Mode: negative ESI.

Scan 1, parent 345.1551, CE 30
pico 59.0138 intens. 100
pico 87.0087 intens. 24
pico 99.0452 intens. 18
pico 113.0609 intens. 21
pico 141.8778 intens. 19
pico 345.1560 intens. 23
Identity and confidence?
The ion is C16H25O8-. Estimated probability 0.97. RT = 1022 s.
Assigned peaks: 345.1560 precursor | 113.0609 C6H9O2- | 99.0452 C5H7O2- | 87.0087 C3H3O3- | 59.0138 C2H3O2-

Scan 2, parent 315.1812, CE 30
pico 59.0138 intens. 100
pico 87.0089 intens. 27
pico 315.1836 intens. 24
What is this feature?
The ion is C16H27O6-. Estimated probability 0.99. RT = 1021 s.
Assigned peaks: 315.1836 precursor | 87.0089 C3H3O3- | 59.0138 C2H3O2-

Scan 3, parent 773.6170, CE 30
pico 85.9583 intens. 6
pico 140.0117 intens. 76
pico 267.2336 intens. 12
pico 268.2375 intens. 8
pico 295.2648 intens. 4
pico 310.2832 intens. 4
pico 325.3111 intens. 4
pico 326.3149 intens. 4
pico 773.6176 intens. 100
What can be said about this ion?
C43H86N2O7P-; most likely C43H87N2O7P as [M-H]-. No structure assigned. Likely class: Organic phosphoric acids and derivatives. Estimated probability 0.90. RT = 1022 s.
Assigned peaks: 773.6176 precursor | 325.3111 C21H41O2- | 295.2648 C19H35O2- | 267.2336 C17H31O2- | 140.0117 C2H7NO4P-

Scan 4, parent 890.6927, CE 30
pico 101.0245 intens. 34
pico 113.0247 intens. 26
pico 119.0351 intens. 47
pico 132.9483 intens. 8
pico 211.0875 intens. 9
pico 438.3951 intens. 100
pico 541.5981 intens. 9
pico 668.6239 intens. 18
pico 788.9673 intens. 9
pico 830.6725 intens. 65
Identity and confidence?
C49H96NO12-; most likely C47H93NO10 as [M+CH3COO]-. No structure assigned. Estimated probability 0.96. RT = 1021 s.
Assigned peaks: 830.6725 C47H92NO10- | 438.3951 C27H52NO3- | 119.0351 C4H7O4- | 113.0247 C5H5O3- | 101.0245 C4H5O3-

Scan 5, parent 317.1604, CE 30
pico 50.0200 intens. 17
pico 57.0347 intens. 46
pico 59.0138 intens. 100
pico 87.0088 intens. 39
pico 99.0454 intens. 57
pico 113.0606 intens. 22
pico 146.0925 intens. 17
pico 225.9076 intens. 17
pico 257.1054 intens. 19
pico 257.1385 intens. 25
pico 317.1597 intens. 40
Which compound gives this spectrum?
The ion is C15H25O7-. Estimated probability 0.92. RT = 1021 s.
Assigned peaks: 317.1597 precursor | 257.1385 C13H21O5- | 113.0606 C6H9O2- | 99.0454 C5H7O2- | 87.0088 C3H3O3- | 59.0138 C2H3O2- | 57.0347 C3H5O-

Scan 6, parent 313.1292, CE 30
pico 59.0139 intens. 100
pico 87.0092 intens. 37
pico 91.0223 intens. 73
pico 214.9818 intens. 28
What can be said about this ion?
The ion is C15H21O7-. Another ion of the same compound would help confirm this. Estimated probability 0.92. RT = 1022 s.
Assigned peaks: 87.0092 C3H3O3- | 59.0139 C2H3O2-

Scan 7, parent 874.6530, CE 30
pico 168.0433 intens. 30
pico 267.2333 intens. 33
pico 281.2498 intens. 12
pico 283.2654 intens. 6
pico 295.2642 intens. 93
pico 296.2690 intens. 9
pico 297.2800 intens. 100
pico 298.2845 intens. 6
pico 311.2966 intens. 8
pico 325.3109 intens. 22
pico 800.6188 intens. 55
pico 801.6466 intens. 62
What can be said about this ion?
PC 19:0_19:1, C46H90NO8P, [M+CH3COO]-; phosphatidylcholine by its class-specific fragments. RT = 1023 s.
Assigned peaks: 800.6188 C45H87NO8P- | 325.3109 C21H41O2- | 297.2800 C19H37O2- | 295.2642 C19H35O2- | 267.2333 C17H31O2- | 168.0433 C4H11NO4P-

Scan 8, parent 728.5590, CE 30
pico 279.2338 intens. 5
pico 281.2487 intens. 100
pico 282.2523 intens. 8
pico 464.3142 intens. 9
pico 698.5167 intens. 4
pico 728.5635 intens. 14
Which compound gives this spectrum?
C41H79NO7P-; most likely C41H80NO7P as [M-H]-. No structure assigned. Likely class: Glycerophospholipids. Estimated probability 0.97. RT = 1023 s.
Assigned peaks: 728.5635 precursor | 464.3142 C23H47NO6P- | 281.2487 C18H33O2- | 279.2338 C18H31O2-

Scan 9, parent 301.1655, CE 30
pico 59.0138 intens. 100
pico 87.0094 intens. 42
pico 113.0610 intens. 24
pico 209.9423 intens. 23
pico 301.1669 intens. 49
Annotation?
The ion is C15H25O6-. Estimated probability 0.98. RT = 1022 s.
Assigned peaks: 301.1669 precursor | 113.0610 C6H9O2- | 87.0094 C3H3O3- | 59.0138 C2H3O2-

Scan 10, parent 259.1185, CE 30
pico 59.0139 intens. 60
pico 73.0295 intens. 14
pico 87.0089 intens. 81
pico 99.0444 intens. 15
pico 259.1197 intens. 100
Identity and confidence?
The ion is C12H19O6-. Estimated probability 0.99. RT = 1023 s.
Assigned peaks: 259.1197 precursor | 99.0444 C5H7O2- | 87.0089 C3H3O3- | 73.0295 C3H5O2- | 59.0139 C2H3O2-

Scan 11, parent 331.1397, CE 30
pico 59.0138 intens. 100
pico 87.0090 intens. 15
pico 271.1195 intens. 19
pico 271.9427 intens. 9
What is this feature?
The ion is C15H23O8-. Estimated probability 0.99. RT = 1023 s.
Assigned peaks: 271.1195 C13H19O6- | 87.0090 C3H3O3- | 59.0138 C2H3O2-

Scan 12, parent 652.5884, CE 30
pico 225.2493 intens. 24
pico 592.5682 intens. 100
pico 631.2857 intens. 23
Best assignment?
The ion is C40H78NO5-. Estimated probability 0.92. RT = 1021 s.
Assigned peaks: 592.5682 C38H74NO3-

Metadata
Organism or sample type: Caenorhabditis elegans
Acquired on: Thermo Orbitrap ID-X Tribrid
Study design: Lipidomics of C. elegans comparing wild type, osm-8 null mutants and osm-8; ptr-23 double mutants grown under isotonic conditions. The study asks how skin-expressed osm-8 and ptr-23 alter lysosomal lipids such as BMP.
Sample metadata: medium: NGM plates with OP50, 51 mM NaCl; material: whole worms (day 1 adults); genotype: wild type; method: negative mode lipidomics, C18; time: day 1 adult
Study: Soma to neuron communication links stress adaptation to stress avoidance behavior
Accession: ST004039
